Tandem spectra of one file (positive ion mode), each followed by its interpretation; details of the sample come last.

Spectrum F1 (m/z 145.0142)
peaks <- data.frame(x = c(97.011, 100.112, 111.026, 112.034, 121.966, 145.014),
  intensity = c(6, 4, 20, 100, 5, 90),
  assignment = c("C5H5S+ (CH4S lost)", NA, "C6H7S+ (H2S lost)", NA, NA, "C6H9S2+ precursor"))
ID: Ion formula C6H9S2+; adduct and structure open. Elutes at 684 s.

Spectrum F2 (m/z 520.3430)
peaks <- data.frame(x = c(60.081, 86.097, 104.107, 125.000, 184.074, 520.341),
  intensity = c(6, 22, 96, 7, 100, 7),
  assignment = c("C3H10N+", "C5H12N+", "C5H14NO+", "C2H6O4P+", "C5H15NO4P+", "C26H51NO7P+ precursor"))
ID: Ion formula C26H51NO7P+; adduct and structure open. Class: Glycerophospholipids. Elutes at 684 s.

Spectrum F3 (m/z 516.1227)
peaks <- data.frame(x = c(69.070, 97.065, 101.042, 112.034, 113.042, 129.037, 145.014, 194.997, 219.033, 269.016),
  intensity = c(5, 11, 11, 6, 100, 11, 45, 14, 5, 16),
  assignment = c("C5H9+", "C6H9O+", "C5H9S+", NA, "C6H9S+", NA, NA, NA, NA, NA))
ID: C16H24F2N5O10S+ fits the precursor and fragments; [M+H]+ of C16H23F2N5O10S. Structure not assigned. Elutes at 687 s.

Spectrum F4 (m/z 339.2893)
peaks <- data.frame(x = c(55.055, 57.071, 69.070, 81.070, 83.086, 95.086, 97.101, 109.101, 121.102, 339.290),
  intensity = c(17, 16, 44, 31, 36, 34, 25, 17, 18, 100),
  assignment = c("C4H7+", "C4H9+", "C5H9+", "C6H9+", "C6H11+", "C7H11+", "C7H13+", "C8H13+", "C9H13+", "C21H39O3+ precursor"))
ID: Ion formula C21H39O3+; adduct and structure open. Class: Glycerolipids. Elutes at 696 s.

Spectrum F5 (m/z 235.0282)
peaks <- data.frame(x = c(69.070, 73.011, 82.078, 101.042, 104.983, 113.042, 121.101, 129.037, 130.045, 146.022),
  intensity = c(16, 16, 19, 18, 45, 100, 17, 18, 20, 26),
  assignment = c("C5H9+", "C3H5S+", NA, "C5H9S+", "C3H5S2+", "C6H9S+", "C9H13+", "C6H9OS+", NA, NA))
ID: Ion formula C9H15OS3+; adduct and structure open. Elutes at 701 s.
Candidates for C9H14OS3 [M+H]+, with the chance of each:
- Ajoene, C=CCSSC=CC[S+]([O-])CC=C (0.30)
- not listed (0.70)

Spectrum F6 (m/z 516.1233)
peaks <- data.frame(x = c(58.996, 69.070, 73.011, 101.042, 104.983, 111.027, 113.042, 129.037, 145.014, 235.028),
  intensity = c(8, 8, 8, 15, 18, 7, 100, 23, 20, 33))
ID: No annotation. Elutes at 708 s.

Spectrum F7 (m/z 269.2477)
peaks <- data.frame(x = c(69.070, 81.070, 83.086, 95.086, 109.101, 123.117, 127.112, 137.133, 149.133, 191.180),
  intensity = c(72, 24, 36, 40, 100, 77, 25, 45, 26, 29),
  assignment = c("C5H9+", "C6H9+", "C6H11+", "C7H11+", "C8H13+", "C9H15+", "C8H15O+", "C10H17+", NA, "C14H23+ (C3H10O2 lost)"))
ID: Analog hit: FA 16:1 | [M+H]+ | delta +14.0157 | +CH2. 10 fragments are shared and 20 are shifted. Ion C17H33O2+, neutral C17H32O2. Probably one more CH2 (methylated form or homolog); the site is not known. The scaffold is a hypothesis. Elutes at 719 s.

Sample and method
Source given for the study: 818|Bacteroides thetaiotaomicron
Mass spectrometer: Q Exactive
Sample metadata: time: 0 h; treatment: Onions extract; method: C18 reverse phase, positive mode, Q Exactive; medium: PSB; extract: C18 SPE, methanol-water (1:1)
Study: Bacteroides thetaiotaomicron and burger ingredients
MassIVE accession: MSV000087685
